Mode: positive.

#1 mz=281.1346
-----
95.0850:751 = C7H11+ (C6H11NaO5 lost)
109.1007:1097 = C8H13+ (C5H9NaO5 lost)
123.0797:2361 = C8H11O+ (C5H11NaO4 lost)
137.0955:1076 = C9H13O+ (C4H9NaO4 lost)
153.0538:641 = C8H9O3+ (C5H13NaO2 lost)
175.1108:666 = C12H15O+ (CH7NaO4 lost)
183.1008:1152 = C10H15O3+ (C3H7NaO2 lost)
203.1051:762 = C13H15O2+ (H7NaO3 lost)
217.1575:639
221.1152:864 = C13H17O3+ (H5NaO2 lost)
245.1524:1311
249.1101:714
263.1625:1344
281.1347:9999 = precursor
-----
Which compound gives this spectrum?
Composition C13H22NaO5+; not identified further. Another ion of the same compound would help confirm this. tR 395 s.

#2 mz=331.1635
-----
134.0593:303
166.0854:629 = C9H12NO2+ (C9H11NO2 lost)
174.0900:233
229.1324:9999 = C14H17N2O+ (C4H6O3 lost)
243.1491:393
255.1482:668 = C16H19N2O+ (C2H4O3 lost)
257.1273:3017 = C15H17N2O2+ (C3H6O2 lost)
271.1428:3418 = C16H19N2O2+ (C2H4O2 lost)
299.1376:2217 = C17H19N2O3+ (CH4O lost)
303.1689:6044 = C17H23N2O3+ (CO lost)
313.1506:498
331.1595:1076
-----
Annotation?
Ion C18H23N2O4+, likely [M+H]+ of C18H22N2O4; structure open. tR 412 s.
Candidates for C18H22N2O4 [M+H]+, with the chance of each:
CCC1=C(C)C(=O)NC1=Cc1[nH]c(C=O)c(CCC(=O)OC)c1C 30%
CCC1=C(C)C(=Cc2[nH]c(C=O)c(CCC(=O)OC)c2C)NC1=O 5%
something else 65%

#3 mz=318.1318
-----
99.0436:1041 = C5H7O2+
113.0954:469 = C7H13O+
151.1110:482 = C10H15O+ (C7H5NO4 lost)
164.0694:671 = C9H10NO2+ (C8H10O3 lost)
169.1215:592
179.1057:749 = C11H15O2+ (C6H5NO3 lost)
191.1059:820 = C12H15O2+ (C5H5NO3 lost)
219.1004:840 = C13H15O3+ (C4H5NO2 lost)
230.1161:1080 = C14H16NO2+ (C3H4O3 lost)
251.1265:1393 = C14H19O4+ (C3HNO lost)
258.1110:9999 = C15H16NO3+ (C2H4O2 lost)
283.1523:536
286.1050:3247 = C16H16NO4+ (CH4O lost)
318.1321:4338 = precursor
-----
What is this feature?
Composition C17H20NO5+; not identified further. tR 393 s.

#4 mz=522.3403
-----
81.0696:128
93.0693:179
95.0849:110
105.0693:94
109.0643:158
110.0959:4570 = C7H12N+
133.1003:94
150.1271:134
416.3135:652 = C26H42NO3+ (C3H6O4 lost)
434.3247:1356 = C26H44NO4+ (C3H4O3 lost)
486.3193:388 = C29H44NO5+ (2 H2O lost)
504.3299:1692 = C29H46NO6+ (H2O lost)
522.3406:9999 = precursor
-----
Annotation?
Composition C29H48NO7+; not identified further. tR 401 s.

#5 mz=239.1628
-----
57.0335:4938
81.0695:1662 = C6H9+ (C8H14O3 lost)
95.0850:2296 = C7H11+ (C7H12O3 lost)
109.1006:1658 = C8H13+ (C6H10O3 lost)
119.0849:2075 = C9H11+ (C5H12O3 lost)
121.1005:3508 = C9H13+ (C5H10O3 lost)
133.1005:2023 = C10H13+ (C4H10O3 lost)
139.1111:2981 = C9H15O+ (C5H8O2 lost)
175.1473:3730 = C13H19+ (CH2O2 + H2O lost)
179.1058:1731 = C11H15O2+ (C3H8O lost)
193.1578:2185 = C13H21O+ (CH2O2 lost)
211.1681:7695
221.1525:2737 = C14H21O2+ (H2O lost)
239.1625:9999 = precursor
-----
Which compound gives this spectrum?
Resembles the [M+H-H2O]+ spectrum of 5-hydroxyculmorin (CC1(C)C(O)CCC2(C)C3C(O)CC2(C)C(O)C31, m/z 237.1849); the precursor differs by +O -CH2. Ion formula C14H23O3+. The link is tentative. tR 435 s.

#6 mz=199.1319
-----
57.0699:5590 = C4H9+ (C7H10O3 lost)
69.0696:906 = C5H9+ (C6H10O3 lost)
79.0538:3484 = C6H7+ (C5H12O3 lost)
85.0643:9999 = C5H9O+ (C6H10O2 lost)
93.0694:1820 = C7H9+ (C4H10O3 lost)
97.0643:1673 = C6H9O+ (C5H10O2 lost)
107.0850:1250 = C8H11+ (C3H8O3 lost)
111.0434:1515 = C6H7O2+ (C5H12O lost)
121.1005:716 = C9H13+ (C2H6O3 lost)
135.1161:4594 = C10H15+ (CH2O2 + H2O lost)
153.1266:3283 = C10H17O+ (CH2O2 lost)
163.1108:1123 = C11H15O+ (2 H2O lost)
181.1213:6303 = C11H17O2+ (H2O lost)
199.1314:811 = precursor
-----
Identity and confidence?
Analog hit: 2-((1S)-1-Hydroxypentyl)-4-methoxy-2,3-dihydropyran-6-one | CCCCC(O)C1CC(OC)=CC(=O)O1 | [M+H]+ | delta -15.9949 | -O. Likely C11H18O3, observed as [M+H]+. Probably one oxygen fewer (a deoxy form); the site is not known. Treat the relationship as a lead only. tR 390 s.

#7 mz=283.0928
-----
95.0850:1485 = C7H11+ (C8H5NaO4 lost)
107.0850:1637 = C8H11+ (C7H5NaO4 lost)
113.0590:1636 = C6H9O2+ (C9H7NaO2 lost)
119.0849:1449 = C9H11+ (C6H5NaO4 lost)
125.0591:1573 = C7H9O2+ (C8H7NaO2 lost)
177.1266:1451
187.1109:1490 = C13H15O+ (C2HNaO3 lost)
191.1056:5327 = C12H15O2+ (C3HNaO2 lost)
205.1213:2754
219.1004:9999 = C13H15O3+ (C2HNaO lost)
223.1302:2375
233.1165:1774
251.1266:3147
265.1418:2037
-----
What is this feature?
Composition C15H16NaO4+; not identified further. Another ion of the same compound would help confirm this. tR 396 s.

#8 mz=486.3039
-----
81.0695:682 = C6H9+
84.0803:511 = C5H10N+
101.0229:1609 = C4H5O3+
102.0908:489 = C5H12NO+
119.0332:340
123.1162:2041 = C9H15+
145.0488:1328 = C6H9O4+
187.0955:459 = C9H15O4+
202.1063:727 = C9H16NO4+
204.1221:375
244.1532:9999 = C12H22NO4+
270.1684:396
326.2308:245
486.3043:4555 = precursor
-----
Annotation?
Ion formula probably C25H44NO8+. tR 427 s.

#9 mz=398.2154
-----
131.0696:4611 = C6H11O3+
285.1469:3191 = C18H21O3+ (C2H11NO4 lost)
303.1210:2802 = C17H19O5+ (C3H13NO2 lost)
303.1573:3440 = C18H23O4+ (C2H9NO3 lost)
317.1732:4245 = C19H25O4+ (CH7NO3 lost)
321.1685:2656 = C18H25O5+ (C2H7NO2 lost)
331.1527:3003 = C19H23O5+ (CH9NO2 lost)
335.1461:3061
345.1674:5527 = C20H25O5+ (2 H2O + NH3 lost)
349.1258:2722
363.1404:4851
363.1783:9999 = C20H27O6+ (H2O + NH3 lost)
381.1508:4350
381.1895:5341 = C20H29O7+ (NH3 lost)
-----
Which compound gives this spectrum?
Ion C20H32NO7+, likely [M+NH4]+ of C20H28O7; structure open. tR 390 s.

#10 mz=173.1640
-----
57.0699:5429 = C4H9+ (C5H12N2O lost)
74.0960:1236 = C4H12N+ (C5H9NO lost)
95.0851:830 = C7H11+ (C2H10N2O lost)
100.0752:879 = C5H10NO+ (C4H11N lost)
109.1007:1206 = C8H13+ (CH8N2O lost)
117.1016:2081 = C5H13N2O+ (C4H8 lost)
122.0186:460
130.1584:9809 = C8H20N+ (HNCO lost)
131.0849:1086
141.0903:1767
145.1004:710
150.0134:994
156.1375:1413 = C9H18NO+ (NH3 lost)
173.1640:9999 = precursor
-----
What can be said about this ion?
Ion C9H21N2O+, likely [M+H]+ of C9H20N2O; structure open. tR 412 s.
Candidates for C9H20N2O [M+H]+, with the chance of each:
1,1-dibutylurea, CCCCN(CCCC)C(N)=O 26%
something else 74%

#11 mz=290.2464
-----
81.0695:600 = C6H9+
111.0434:636
138.1270:5014 = C9H16N+ (C10H16O lost)
139.0746:539
159.1159:1196 = C12H15+ (C7H17NO lost)
177.1264:3305 = C12H17O+ (C7H15N lost)
195.1369:1103
205.1214:1046
209.1524:2663
223.1315:1658
237.1474:699
241.1419:1064
255.1578:914
290.2460:9999 = precursor
-----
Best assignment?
Composition C19H32NO+; not identified further. tR 411 s.

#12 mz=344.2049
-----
95.0486:2253 = C6H7O+
109.0642:463 = C7H9O+
123.0799:323
169.0849:370
217.1212:655 = C14H17O2+ (C3H13NO4 lost)
231.1371:384
235.1314:1283 = C14H19O3+ (C3H11NO3 lost)
241.1209:350
249.1467:396
259.1315:765 = C16H19O3+ (CH11NO3 lost)
277.1420:9999 = C16H21O4+ (CH9NO2 lost)
291.1573:440 = C17H23O4+ (2 H2O + NH3 lost)
295.1526:573 = C16H23O5+ (CH7NO lost)
309.1679:1294 = C17H25O5+ (H2O + NH3 lost)
-----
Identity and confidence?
Ion C17H30NO6+, likely [M+NH4]+ of C17H26O6; structure open. tR 398 s.

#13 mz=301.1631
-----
95.0486:1399 = C6H7O+
111.0435:975 = C6H7O2+ (C9H18O4 lost)
135.0798:1019 = C9H11O+ (C6H14O5 lost)
149.0954:1144 = C10H13O+ (C5H12O5 lost)
163.1109:1534 = C11H15O+ (C4H10O5 lost)
173.0952:1709 = C12H13O+ (C3H12O5 lost)
177.0901:4738
191.1057:5390 = C12H15O2+ (C3H10O4 lost)
195.1006:2376 = C11H15O3+ (C4H10O3 lost)
205.1210:1099 = C13H17O2+ (C2H8O4 lost)
209.1160:4755 = C12H17O3+ (C3H8O3 lost)
219.1004:4975 = C13H15O3+ (C2H10O3 lost)
237.1105:1886 = C13H17O4+ (C2H8O2 lost)
251.1265:9999 = C14H19O4+ (CH6O2 lost)
-----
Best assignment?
Ion C15H25O6+, likely [M+H]+ of C15H24O6; structure open. tR 412 s.

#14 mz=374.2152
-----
111.0436:1198 = C6H7O2+
115.0384:1942 = C5H7O3+
175.1107:1590 = C12H15O+ (C6H17NO6 lost)
193.1216:1037 = C12H17O2+ (C6H15NO5 lost)
215.1055:1022
229.1218:931 = C15H17O2+ (C3H15NO5 lost)
233.1159:4362
247.1315:1575 = C15H19O3+ (C3H13NO4 lost)
257.1158:1139 = C16H17O3+ (C2H15NO4 lost)
275.1263:9999 = C16H19O4+ (C2H13NO3 lost)
289.1429:1664
293.1378:1037 = C16H21O5+ (C2H11NO2 lost)
307.1524:4743 = C17H23O5+ (CH9NO2 lost)
321.1693:961
-----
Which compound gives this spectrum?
Ion C18H32NO7+, likely [M+NH4]+ of C18H28O7; structure open. tR 415 s.

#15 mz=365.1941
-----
71.9296:3760
109.0643:2994 = C7H9O+
123.0798:3336 = C8H11O+
149.0591:2896 = C9H9O2+
203.1053:3510 = C13H15O2+ (C7H14O4 lost)
227.1056:3358
245.1157:3444 = C15H17O3+ (C5H12O3 lost)
273.1115:3580
287.1629:2953 = C18H23O3+ (C2H6O3 lost)
301.1785:2873 = C19H25O3+ (CH2O2 + H2O lost)
329.1734:4056 = C20H25O4+ (2 H2O lost)
347.1464:3995
347.1844:6493 = C20H27O5+ (H2O lost)
365.1937:9999 = precursor
-----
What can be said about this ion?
Composition C20H29O6+; not identified further. tR 400 s.

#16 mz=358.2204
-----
97.0642:2445 = C6H9O+
115.0748:2700 = C6H11O2+
123.0798:3513 = C8H11O+
227.1420:1765 = C16H19O+ (C2H13NO5 lost)
245.1525:4035 = C16H21O2+ (C2H11NO4 lost)
255.1366:2380 = C17H19O2+ (CH13NO4 lost)
263.1627:4697 = C16H23O3+ (C2H9NO3 lost)
273.1470:7558 = C17H21O3+ (CH11NO3 lost)
281.1372:2232 = C15H21O5+ (C3H11NO lost)
291.1574:9999 = C17H23O4+ (CH9NO2 lost)
305.1729:3457 = C18H25O4+ (2 H2O + NH3 lost)
309.1674:2416 = C17H25O5+ (CH7NO lost)
323.1466:1960
323.1837:4079 = C18H27O5+ (H2O + NH3 lost)
-----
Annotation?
Composition C18H32NO6+; not identified further. tR 417 s.

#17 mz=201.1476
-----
71.0488:1566 = C4H7O+ (C7H14O2 lost)
81.0695:9999 = C6H9+ (C5H12O3 lost)
83.0851:4345 = C6H11+ (C5H10O3 lost)
95.0850:8744 = C7H11+ (C4H10O3 lost)
97.1007:2497
105.0694:1944 = C8H9+ (C3H12O3 lost)
107.0849:2959 = C8H11+ (C3H10O3 lost)
109.0642:2423 = C7H9O+ (C4H12O2 lost)
137.0591:3686
137.1318:8544 = C10H17+ (CH2O2 + H2O lost)
145.1006:1728
147.1161:4694 = C11H15+ (3 H2O lost)
173.0952:1698
201.1475:7035 = precursor
-----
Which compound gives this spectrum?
Level 3: related to FA 12:2;O2, with -CO (-27.9949 Da). That gives C11H20O3 ([M+H]+). The link is tentative. tR 407 s.

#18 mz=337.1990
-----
97.0279:2077 = C5H5O2+
109.0642:484 = C7H9O+
123.0797:439 = C8H11O+
129.0540:790 = C6H9O3+
151.0746:2627 = C9H11O2+ (C10H18O3 lost)
161.0952:489 = C11H13O+ (C8H16O4 lost)
175.1106:430 = C12H15O+ (C7H14O4 lost)
189.1264:825 = C13H17O+ (C6H12O4 lost)
207.1367:1080 = C13H19O2+ (C6H10O3 lost)
217.1209:479 = C14H17O2+ (C5H12O3 lost)
235.1315:6703 = C14H19O3+ (C5H10O2 lost)
305.1733:981 = C18H25O4+ (CH4O lost)
319.1890:747 = C19H27O4+ (H2O lost)
337.1993:9999 = precursor
-----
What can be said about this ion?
Composition C19H29O5+; not identified further. tR 435 s.

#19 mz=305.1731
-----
95.0850:1473 = C7H11+
107.0849:1365 = C8H11+ (C10H14O4 lost)
133.1004:1407 = C10H13+ (C8H12O4 lost)
137.0956:1369 = C9H13O+ (C9H12O3 lost)
151.0748:1523 = C9H11O2+ (C9H14O2 lost)
157.1004:1361 = C12H13+ (C6H12O4 lost)
171.1158:1391 = C13H15+ (C5H10O4 lost)
199.1104:1418 = C14H15O+ (C4H10O3 lost)
227.1412:1393 = C16H19O+ (C2H6O3 lost)
245.1157:2346 = C15H17O3+ (C3H8O lost)
245.1522:2571 = C16H21O2+ (C2H4O2 lost)
259.1677:2265 = C17H23O2+ (CH2O2 lost)
287.1626:4394 = C18H23O3+ (H2O lost)
305.1726:9999 = precursor
-----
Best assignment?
Composition C18H25O4+; not identified further. tR 438 s.

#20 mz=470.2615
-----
59.0491:358 = C3H7O+
243.1112:393 = C14H15N2O2+
257.1270:5522 = C15H17N2O2+
272.1635:357 = C17H22NO2+ (C9H14N2O3 lost)
285.1217:6537 = C16H17N2O3+ (C10H19NO2 lost)
317.1478:5497 = C17H21N2O4+ (C9H15NO lost)
347.1119:467
376.1891:519 = C24H26NO3+ (C2H10N2O2 lost)
408.2148:7358 = C25H30NO4+ (CH6N2O lost)
421.2128:663
425.2416:1452 = C25H33N2O4+ (CH3NO lost)
435.2006:484
453.2382:1915
470.2630:9999 = precursor
-----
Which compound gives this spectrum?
Composition C26H36N3O5+; not identified further. tR 418 s.

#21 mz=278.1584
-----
59.0491:562 = C3H7O+
101.0592:9999 = C5H9O2+ (C7H15NO4 lost)
109.0642:365
111.0434:202
115.0748:1493 = C6H11O2+ (C6H13NO4 lost)
137.0591:2302 = C8H9O2+ (C4H15NO4 lost)
169.0850:755 = C9H13O3+ (C3H11NO3 lost)
187.0959:276
201.1107:655 = C10H17O4+ (C2H7NO2 lost)
-----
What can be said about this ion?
Composition C12H24NO6+; not identified further. tR 410 s.

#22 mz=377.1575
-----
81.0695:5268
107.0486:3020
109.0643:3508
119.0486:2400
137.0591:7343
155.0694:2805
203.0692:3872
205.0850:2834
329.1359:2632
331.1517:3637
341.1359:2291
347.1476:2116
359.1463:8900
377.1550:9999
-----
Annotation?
No annotation. tR 398 s.

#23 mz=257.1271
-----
95.0850:1128 = C7H11+ (C8H6N2O2 lost)
119.0849:1168 = C9H11+ (C6H6N2O2 lost)
133.1005:1146 = C10H13+ (C5H4N2O2 lost)
161.1316:976 = C12H17+ (C3N2O2 lost)
179.1058:1357 = C11H15O2+ (C4H2N2 lost)
207.1368:1263
212.1060:1404 = C14H14NO+ (CH3NO lost)
221.1520:1334
228.0878:3015 = C13H12N2O2+•
229.0975:2600
229.1331:4174 = C14H17N2O+ (CO lost)
239.1627:1165
242.1037:4204 = C14H14N2O2+•
257.1263:9999 = precursor
-----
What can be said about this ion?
Composition C15H17N2O2+; not identified further. tR 410 s.

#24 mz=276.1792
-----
101.0592:2749
109.1007:965 = C8H13+ (C5H13NO5 lost)
111.0434:2379 = C6H7O2+ (C7H19NO3 lost)
115.0747:455
121.1005:454 = C9H13+ (C4H13NO5 lost)
135.1162:664 = C10H15+ (C3H11NO5 lost)
153.1265:1902 = C10H17O+ (C3H9NO4 lost)
163.1108:2873 = C11H15O+ (C2H11NO4 lost)
173.0952:647 = C12H13O+ (CH13NO4 lost)
181.1213:4592 = C11H17O2+ (C2H9NO3 lost)
191.1057:5053 = C12H15O2+ (CH11NO3 lost)
209.1161:3103 = C12H17O3+ (CH9NO2 lost)
227.1265:9999 = C12H19O4+ (CH7NO lost)
241.1421:4069 = C13H21O4+ (H2O + NH3 lost)
-----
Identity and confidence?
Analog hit: 4-Oxododecanedioic acid | O=C(O)CCCCCCCC(=O)CCC(=O)O | [M+NH4]+ | delta +14.0157 | +CH2. Formula C13H22O5, [M+NH4]+. The link is tentative. tR 414 s.

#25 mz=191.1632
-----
57.0699:1965 = C4H9+ (C6H14O3 lost)
59.0491:9999 = C3H7O+ (C7H16O2 lost)
131.0849:250
145.1005:235
-----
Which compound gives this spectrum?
Ion C10H23O3+, likely [M+H]+ of C10H22O3; structure open. tR 397 s.
Candidates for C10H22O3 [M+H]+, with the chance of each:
1-(1-butoxypropan-2-yloxy)propan-2-ol, CCCCOCC(C)OCC(C)O 24%
2-(2-butoxypropoxy)propan-1-ol, CCCCOC(C)COC(C)CO 5%
3-(3-butoxypropoxy)propan-1-ol, CCCCOCCCOCCCO (in silico) 3%
something else 68%

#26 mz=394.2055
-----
55.0543:566 = C4H7+
83.0487:1023 = C5H7O+
97.0644:1001 = C6H9O+
111.0435:9809 = C6H7O2+
115.0748:2868 = C6H11O2+
129.0539:1732 = C6H9O3+
143.0696:4755 = C7H11O3+
161.0801:883 = C7H13O4+
185.0801:2959 = C9H13O4+
217.1059:9999 = C10H17O5+ (C7H15NO4 lost)
331.1525:641
359.1698:8261
377.1533:1002
377.1992:958
-----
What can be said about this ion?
Ion C17H32NO9+, likely [M+NH4]+ of C17H28O9; structure open. tR 403 s.

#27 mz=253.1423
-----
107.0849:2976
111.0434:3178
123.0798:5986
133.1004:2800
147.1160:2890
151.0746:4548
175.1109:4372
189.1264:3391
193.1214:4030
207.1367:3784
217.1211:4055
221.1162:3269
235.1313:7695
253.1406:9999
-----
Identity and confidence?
No annotation. tR 406 s.

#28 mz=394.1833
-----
81.0695:2098 = C6H9+
109.0641:1477 = C7H9O+
137.0590:3999 = C8H9O2+
155.0694:1556 = C8H11O3+
203.0697:1522 = C12H11O3+ (C8H17NO4 lost)
205.0850:2106 = C12H13O3+ (C8H15NO4 lost)
329.1373:1770 = C19H21O5+ (CH7NO2 lost)
331.1523:2342 = C19H23O5+ (CH5NO2 lost)
333.1314:2285 = C18H21O6+ (C2H7NO lost)
341.1366:1344 = C20H21O5+ (2 H2O + NH3 lost)
347.1472:2944 = C19H23O6+ (CH5NO lost)
359.1463:9999 = C20H23O6+ (H2O + NH3 lost)
359.1841:1348
377.1559:5698
-----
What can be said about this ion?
Ion C20H28NO7+, likely [M+NH4]+ of C20H24O7; structure open. tR 396 s.

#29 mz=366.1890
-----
203.1264:1512 = C10H19O4+ (C9H9NO2 lost)
229.1211:1154 = C15H17O2+ (C4H11NO4 lost)
243.1372:1503 = C16H19O2+ (C3H9NO4 lost)
257.1517:1584 = C17H21O2+ (C2H7NO4 lost)
271.1308:1346 = C17H19O3+ (C2H9NO3 lost)
285.1469:2746 = C18H21O3+ (CH7NO3 lost)
289.1423:1341 = C17H21O4+ (C2H7NO2 lost)
303.1574:4284 = C18H23O4+ (CH5NO2 lost)
313.1415:2406 = C19H21O4+ (2 H2O + NH3 lost)
331.1519:7738 = C19H23O5+ (H2O + NH3 lost)
331.1889:1817
348.1836:1385
349.1625:9999 = C19H25O6+ (NH3 lost)
366.1899:3989 = precursor
-----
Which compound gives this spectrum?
Ion C19H28NO6+, likely [M+NH4]+ of C19H24O6; structure open. tR 388 s.

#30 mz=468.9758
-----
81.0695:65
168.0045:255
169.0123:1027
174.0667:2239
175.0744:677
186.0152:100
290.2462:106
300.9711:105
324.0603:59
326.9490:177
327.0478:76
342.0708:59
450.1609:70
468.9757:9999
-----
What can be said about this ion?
Unassigned. tR 441 s.

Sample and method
Source given for the study: environmental samples
This injection: method: laboratory 30; extract: PPL solid-phase extraction; material: algae extract 45% in marine DOM
Data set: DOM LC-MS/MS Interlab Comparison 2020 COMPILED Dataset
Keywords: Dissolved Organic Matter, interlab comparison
